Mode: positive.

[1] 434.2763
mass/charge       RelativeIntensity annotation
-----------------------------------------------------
434.276           41.0              precursor
416.266           5.9
153.059           6.6
152.057           100.0             C5H6N5O+
135.030           6.7               C5H3N4O+
125.096           2.7               C8H13O+
97.101            3.8               C7H13+
Assignment: Level 3: related to the [M+H]+ ion of a known compound, C=C1C(COC(=O)CCCCCCCC)C(O)CC1n1cnc2c(=O)[nH]c(N)nc21, with +CH4 (+16.0313 Da). 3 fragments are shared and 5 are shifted. So [M+H]+ of C22H35N5O4. The formula is firmer than the structure. RT 579 s.

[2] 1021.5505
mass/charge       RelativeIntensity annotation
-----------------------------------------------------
1021.550          13.0              precursor
513.285           4.0
512.283           29.6
511.279           100.0             C29H39N2O6+
494.273           4.6
493.269           15.4
476.253           4.2               C28H34N3O4+
475.258           7.4               C29H35N2O4+
439.231           6.7
438.228           23.4              C26H32NO5+
420.217           11.1
402.206           4.0
392.222           4.4               C25H30NO3+
208.060           3.1
Assignment: The ion is C58H77N4O12+. RT 588 s.

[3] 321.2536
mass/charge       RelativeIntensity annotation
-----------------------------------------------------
321.253           100.0             precursor
303.242           2.6               C19H31N2O+ (H2O lost)
239.183           2.4
238.180           20.3              C14H24NO2+ (C5H9N lost)
221.173           4.1
220.170           25.5              C14H22NO+ (C5H11NO lost)
197.081           6.9
192.174           2.0               C13H22N+ (C6H11NO2 lost)
178.147           4.8               C11H18N2+•
135.092           3.9               C8H11N2+ (C11H22O2 lost)
94.065            36.5              C6H8N+
93.071            2.0
84.081            3.9               C5H10N+
82.065            19.9              C5H8N+
Assignment: Tentative composition C19H33N2O2+. RT 590 s.

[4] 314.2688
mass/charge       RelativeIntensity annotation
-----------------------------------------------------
314.269           12.6              precursor
172.134           2.4
128.143           2.4
115.131           6.8
114.128           100.0             C7H16N+
97.101            2.9
Assignment: The ion is C18H36NO3+. RT 598 s.

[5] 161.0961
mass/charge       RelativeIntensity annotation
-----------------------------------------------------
161.096           100.0             precursor
146.072           22.2              C10H10O+•
145.064           17.2              C10H9O+ (CH4 lost)
133.101           9.4               C10H13+ (CO lost)
131.049           24.7              C9H7O+ (C2H6 lost)
128.062           7.4               C10H8+•
121.065           24.5              C8H9O+ (C3H4 lost)
105.070           21.8              C8H9+ (C3H4O lost)
103.054           5.5               C8H7+ (C3H6O lost)
91.054            11.9              C7H7+ (C4H6O lost)
Assignment: The ion is C11H13O+. RT 607 s.

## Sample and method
Source: Pseudoalteromonas
MS platform: impact II
Study design: Reference dataset of bacterial culture extracts contributed to the microbeMASST library. It includes Burkholderia thailandensis isolates grown in culture and Vibrio coralliilyticus and Pseudoalteromonas strains isolated from coral. Culture medium blanks are included.
Sample metadata: material: bacterial culture from coral isolate; extract: dried (lyophilized) material
